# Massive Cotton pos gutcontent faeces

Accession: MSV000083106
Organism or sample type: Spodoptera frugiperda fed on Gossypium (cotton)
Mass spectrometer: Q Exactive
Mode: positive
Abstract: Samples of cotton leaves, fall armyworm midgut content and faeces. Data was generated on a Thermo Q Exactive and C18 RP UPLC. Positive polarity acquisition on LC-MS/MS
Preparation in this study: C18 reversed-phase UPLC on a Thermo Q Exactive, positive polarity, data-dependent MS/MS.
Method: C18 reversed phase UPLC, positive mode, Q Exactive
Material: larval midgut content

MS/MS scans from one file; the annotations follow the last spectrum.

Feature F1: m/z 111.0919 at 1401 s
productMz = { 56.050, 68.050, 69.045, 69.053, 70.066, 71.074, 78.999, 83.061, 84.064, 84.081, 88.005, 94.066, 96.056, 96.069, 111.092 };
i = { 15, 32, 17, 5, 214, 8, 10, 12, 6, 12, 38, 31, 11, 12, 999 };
assignment = ["C3H6N+", "C4H6N+", "C3H5N2+", "", "C4H8N+", "", "", "C4H7N2+", "", "C5H10N+", "", "C6H8N+", "", "", "C6H11N2+ precursor"]
Feature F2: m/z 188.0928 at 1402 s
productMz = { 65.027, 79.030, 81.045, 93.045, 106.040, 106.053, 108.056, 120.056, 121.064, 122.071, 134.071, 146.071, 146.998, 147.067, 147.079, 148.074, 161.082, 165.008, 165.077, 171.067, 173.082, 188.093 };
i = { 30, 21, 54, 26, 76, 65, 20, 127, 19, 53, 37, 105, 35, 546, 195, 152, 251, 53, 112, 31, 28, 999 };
assignment = ["", "", "C4H5N2+", "C5H5N2+", "C5H4N3+", "C6H6N2+•", "", "C6H6N3+", "", "C6H8N3+", "C7H8N3+", "C8H8N3+", "", "C7H7N4+", "C8H9N3+•", "C7H8N4+•", "C8H9N4+", "", "", "C9H7N4+", "", "C9H10N5+ precursor"]
Feature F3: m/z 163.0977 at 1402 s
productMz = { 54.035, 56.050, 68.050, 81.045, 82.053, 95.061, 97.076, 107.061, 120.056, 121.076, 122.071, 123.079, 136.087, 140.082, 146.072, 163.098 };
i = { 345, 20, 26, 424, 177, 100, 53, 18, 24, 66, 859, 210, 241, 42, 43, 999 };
assignment = ["C3H4N+", "", "", "C4H5N2+", "", "C5H7N2+", "C5H9N2+", "", "", "C7H9N2+", "C6H8N3+", "C6H9N3+•", "C7H10N3+", "", "C8H8N3+", "C8H11N4+ precursor"]
Feature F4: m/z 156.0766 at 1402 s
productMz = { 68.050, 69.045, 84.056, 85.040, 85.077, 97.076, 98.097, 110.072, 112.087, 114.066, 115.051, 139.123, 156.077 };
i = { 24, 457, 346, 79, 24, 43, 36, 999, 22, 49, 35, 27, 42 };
assignment = ["", "C3H5N2+", "C3H6N3+", "C3H5N2O+", "", "C5H9N2+", "", "C5H8N3+", "", "C4H8N3O+", "", "", "C6H10N3O2+ precursor"]
Feature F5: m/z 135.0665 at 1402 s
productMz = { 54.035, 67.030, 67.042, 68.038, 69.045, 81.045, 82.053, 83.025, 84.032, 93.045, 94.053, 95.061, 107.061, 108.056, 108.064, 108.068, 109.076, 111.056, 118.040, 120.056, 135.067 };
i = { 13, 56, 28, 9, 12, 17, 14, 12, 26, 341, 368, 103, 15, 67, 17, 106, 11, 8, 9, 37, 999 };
assignment = ["", "C3H3N2+", "", "", "", "C4H5N2+", "", "", "", "C5H5N2+", "C5H6N2+•", "C5H7N2+", "", "C5H6N3+", "", "", "", "", "", "", "C6H7N4+ precursor"]
Feature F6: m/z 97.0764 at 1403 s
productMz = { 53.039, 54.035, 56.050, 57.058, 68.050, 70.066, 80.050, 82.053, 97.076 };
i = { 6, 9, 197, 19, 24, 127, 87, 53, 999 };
assignment = ["", "C3H4N+", "C3H6N+", "", "C4H6N+", "C4H8N+", "C5H6N+", "", "C5H9N2+ precursor"]
Feature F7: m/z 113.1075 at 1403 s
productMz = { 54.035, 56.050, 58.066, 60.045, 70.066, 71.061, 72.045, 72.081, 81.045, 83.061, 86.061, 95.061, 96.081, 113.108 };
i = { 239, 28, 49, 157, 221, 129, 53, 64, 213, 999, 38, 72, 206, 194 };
assignment = ["C3H4N+", "", "C3H8N+", "", "C4H8N+", "C3H7N2+", "", "C4H10N+", "", "C4H7N2+", "", "", "C6H10N+", "C6H13N2+ precursor"]
Feature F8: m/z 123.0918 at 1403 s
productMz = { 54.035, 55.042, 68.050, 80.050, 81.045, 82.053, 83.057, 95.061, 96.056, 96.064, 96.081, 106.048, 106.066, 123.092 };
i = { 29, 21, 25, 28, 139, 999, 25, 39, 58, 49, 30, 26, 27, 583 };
assignment = ["", "", "", "", "C4H5N2+", "", "", "", "", "", "", "", "", "C7H11N2+ precursor"]
Feature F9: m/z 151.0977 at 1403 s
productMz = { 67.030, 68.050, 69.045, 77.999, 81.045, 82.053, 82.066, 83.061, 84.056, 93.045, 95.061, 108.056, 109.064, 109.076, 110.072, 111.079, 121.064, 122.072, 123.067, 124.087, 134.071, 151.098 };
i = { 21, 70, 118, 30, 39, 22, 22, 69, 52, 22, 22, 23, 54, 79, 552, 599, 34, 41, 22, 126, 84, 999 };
assignment = ["", "C4H6N+", "C3H5N2+", "", "C4H5N2+", "", "", "C4H7N2+", "C3H6N3+", "", "", "", "", "C6H9N2+", "C5H8N3+", "", "", "C6H8N3+", "", "C6H10N3+", "C7H8N3+", "C7H11N4+ precursor"]
Feature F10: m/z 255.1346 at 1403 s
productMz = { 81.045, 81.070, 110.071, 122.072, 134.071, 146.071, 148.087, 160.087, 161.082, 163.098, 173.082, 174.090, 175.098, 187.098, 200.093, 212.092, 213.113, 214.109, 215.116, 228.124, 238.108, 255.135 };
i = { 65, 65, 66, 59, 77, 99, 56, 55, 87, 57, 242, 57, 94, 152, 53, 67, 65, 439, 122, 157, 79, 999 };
assignment = ["C4H5N2+", "C6H9+", "C5H8N3+", "C6H8N3+", "C7H8N3+", "C8H8N3+", "C8H10N3+", "C9H10N3+", "C8H9N4+", "C8H11N4+", "C9H9N4+", "C9H10N4+•", "C9H11N4+", "C10H11N4+", "C10H10N5+", "", "", "C11H12N5+", "C11H13N5+•", "", "", "C13H15N6+ precursor"]
Feature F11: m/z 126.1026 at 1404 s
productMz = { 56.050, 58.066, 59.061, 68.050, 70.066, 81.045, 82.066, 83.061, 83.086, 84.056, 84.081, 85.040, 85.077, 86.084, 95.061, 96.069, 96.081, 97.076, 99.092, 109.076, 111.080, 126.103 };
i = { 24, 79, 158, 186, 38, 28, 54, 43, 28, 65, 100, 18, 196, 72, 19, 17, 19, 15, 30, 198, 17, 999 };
assignment = ["C3H6N+", "C3H8N+", "C2H7N2+", "C4H6N+", "C4H8N+", "C4H5N2+", "C5H8N+", "C4H7N2+", "", "C3H6N3+", "C5H10N+", "", "C4H9N2+", "", "C5H7N2+", "", "", "C5H9N2+", "C5H11N2+", "C6H9N2+", "", "C6H12N3+ precursor"]
Feature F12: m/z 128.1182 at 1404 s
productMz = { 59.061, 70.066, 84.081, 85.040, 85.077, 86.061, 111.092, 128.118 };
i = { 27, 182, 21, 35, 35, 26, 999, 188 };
assignment = ["", "C4H8N+", "", "", "", "", "C6H11N2+", "C6H14N3+ precursor"]
Feature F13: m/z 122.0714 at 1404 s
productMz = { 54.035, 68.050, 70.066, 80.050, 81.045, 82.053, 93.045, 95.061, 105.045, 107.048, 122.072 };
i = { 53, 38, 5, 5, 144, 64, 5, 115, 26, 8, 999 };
assignment = ["C3H4N+", "C4H6N+", "", "", "C4H5N2+", "", "", "C5H7N2+", "C6H5N2+", "", "C6H8N3+ precursor"]
Feature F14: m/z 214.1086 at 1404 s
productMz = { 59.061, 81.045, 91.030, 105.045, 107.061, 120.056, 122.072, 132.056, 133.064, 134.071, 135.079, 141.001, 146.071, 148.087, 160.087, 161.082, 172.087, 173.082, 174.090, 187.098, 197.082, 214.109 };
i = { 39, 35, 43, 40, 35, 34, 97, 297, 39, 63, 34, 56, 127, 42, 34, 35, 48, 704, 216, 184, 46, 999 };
assignment = ["C2H7N2+", "C4H5N2+", "C5H3N2+", "C6H5N2+", "C6H7N2+", "C6H6N3+", "C6H8N3+", "C7H6N3+", "", "C7H8N3+", "", "", "C8H8N3+", "C8H10N3+", "C9H10N3+", "C8H9N4+", "C10H10N3+", "C9H9N4+", "C9H10N4+•", "C10H11N4+", "C11H9N4+", "C11H12N5+ precursor"]
Feature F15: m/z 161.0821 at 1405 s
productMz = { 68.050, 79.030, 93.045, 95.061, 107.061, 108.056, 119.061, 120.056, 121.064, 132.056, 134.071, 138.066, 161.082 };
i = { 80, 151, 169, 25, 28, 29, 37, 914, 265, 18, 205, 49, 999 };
assignment = ["C4H6N+", "C4H3N2+", "C5H5N2+", "", "", "", "C7H7N2+", "C6H6N3+", "C6H7N3+•", "", "C7H8N3+", "", "C8H9N4+ precursor"]
Feature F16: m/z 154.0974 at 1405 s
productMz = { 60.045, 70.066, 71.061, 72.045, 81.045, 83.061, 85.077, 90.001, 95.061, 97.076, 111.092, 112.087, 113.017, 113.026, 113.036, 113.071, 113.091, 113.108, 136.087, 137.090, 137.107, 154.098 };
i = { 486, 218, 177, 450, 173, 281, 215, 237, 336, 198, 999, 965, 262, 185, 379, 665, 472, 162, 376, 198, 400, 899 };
assignment = ["C2H6NO+", "C4H8N+", "C3H7N2+", "C3H6NO+", "C4H5N2+", "C4H7N2+", "C4H9N2+", "", "C5H7N2+", "C5H9N2+", "C6H11N2+", "C5H10N3+", "", "", "", "C5H9N2O+", "", "", "C7H10N3+", "", "", "C7H12N3O+ precursor"]
Feature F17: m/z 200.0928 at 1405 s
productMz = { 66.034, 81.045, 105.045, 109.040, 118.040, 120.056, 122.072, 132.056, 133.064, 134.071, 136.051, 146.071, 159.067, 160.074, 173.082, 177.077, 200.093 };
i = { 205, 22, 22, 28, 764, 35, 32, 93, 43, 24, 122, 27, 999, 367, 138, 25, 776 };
assignment = ["C4H4N+", "", "", "", "C6H4N3+", "", "", "C7H6N3+", "", "", "", "", "C8H7N4+", "C8H8N4+•", "C9H9N4+", "", "C10H10N5+ precursor"]
Feature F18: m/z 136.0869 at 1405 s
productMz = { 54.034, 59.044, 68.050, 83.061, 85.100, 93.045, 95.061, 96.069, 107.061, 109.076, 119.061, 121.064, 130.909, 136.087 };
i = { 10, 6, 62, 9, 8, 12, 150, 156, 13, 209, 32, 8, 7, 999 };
assignment = ["C3H4N+", "", "C4H6N+", "C4H7N2+", "", "C5H5N2+", "C5H7N2+", "", "C6H7N2+", "C6H9N2+", "C7H7N2+", "", "", "C7H10N3+ precursor"]
Feature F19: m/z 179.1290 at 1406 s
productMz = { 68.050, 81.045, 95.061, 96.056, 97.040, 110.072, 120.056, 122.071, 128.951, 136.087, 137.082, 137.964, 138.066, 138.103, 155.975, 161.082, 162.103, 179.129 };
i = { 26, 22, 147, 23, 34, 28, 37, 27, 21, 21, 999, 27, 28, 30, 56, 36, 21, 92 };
assignment = ["", "", "C5H7N2+", "", "", "", "", "", "", "", "C6H9N4+", "", "", "", "", "", "", "C9H15N4+ precursor"]
Feature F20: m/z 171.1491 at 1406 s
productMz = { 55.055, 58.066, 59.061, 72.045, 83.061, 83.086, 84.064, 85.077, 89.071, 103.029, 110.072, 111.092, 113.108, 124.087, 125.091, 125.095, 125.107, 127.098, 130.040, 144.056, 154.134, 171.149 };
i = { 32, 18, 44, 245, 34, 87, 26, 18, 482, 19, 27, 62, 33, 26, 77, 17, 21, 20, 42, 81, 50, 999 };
assignment = ["C4H7+", "", "C2H7N2+", "C3H6NO+", "C4H7N2+", "C6H11+", "", "", "C3H9N2O+", "", "", "C6H11N2+", "C6H13N2+", "", "", "", "C7H13N2+", "", "", "", "", "C9H19N2O+ precursor"]

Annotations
F1 (111.0919): Composition C6H11N2+; not identified further.
F2 (188.0928): Composition C9H10N5+; not identified further.
F3 (163.0977): Composition C8H11N4+; not identified further.
F4 (156.0766): C6H10N3O2+; most likely C6H9N3O2 as [M+H]+. No structure assigned.
Possible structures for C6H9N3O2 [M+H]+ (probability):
  histidine, NC(Cc1c[nH]cn1)C(=O)O (14%)
  3-(1-Pyrazolyl)-alanine, NC(Cn1cccn1)C(=O)O (7%)
  2-(pyrazol-1-ylamino)propanoic acid, CC(Nn1cccn1)C(=O)O (7%)
  something else (72%)
F5 (135.0665): Composition C6H7N4+; not identified further.
F6 (97.0764): Composition C5H9N2+; not identified further.
F7 (113.1075): C6H13N2+; most likely C6H12N2 as [M+H]+. No structure assigned.
F8 (123.0918): C7H11N2+; most likely C7H10N2 as [M+H]+. No structure assigned.
Possible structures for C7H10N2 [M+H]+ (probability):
  N-prop-2-enyl-1H-pyrrol-2-amine, C=CCNc1ccc[nH]1 (26%)
  N-prop-2-enyl-1H-pyrrol-3-amine, C=CCNc1cc[nH]c1 (11%)
  N-prop-2-enylpyrrol-1-amine, C=CCNn1cccc1 (4%)
  something else (59%)
F9 (151.0977): Composition C7H11N4+; not identified further.
F10 (255.1346): Composition C13H15N6+; not identified further. This ion alone may not settle the call.
F11 (126.1026): Composition C6H12N3+; not identified further.
F12 (128.1182): Composition C6H14N3+; not identified further.
Possible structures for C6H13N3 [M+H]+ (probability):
  (2-methyl-1,4,5,6-tetrahydropyrimidin-6-yl)methanamine, CC1=NCCC(CN)N1 (13%)
  3-(3-aminopropylamino)propanenitrile, N#CCCNCCCN (6%)
  something else (81%)
F13 (122.0714): Composition C6H8N3+; not identified further.
F14 (214.1086): Composition C11H12N5+; not identified further.
F15 (161.0821): Composition C8H9N4+; not identified further.
F16 (154.0974): Composition C7H12N3O+; not identified further.
F17 (200.0928): Composition C10H10N5+; not identified further.
F18 (136.0869): Composition C7H10N3+; not identified further.
F19 (179.1290): Composition C9H15N4+; not identified further.
F20 (171.1491): C9H19N2O+; most likely C9H18N2O as [M+H]+. No structure assigned.
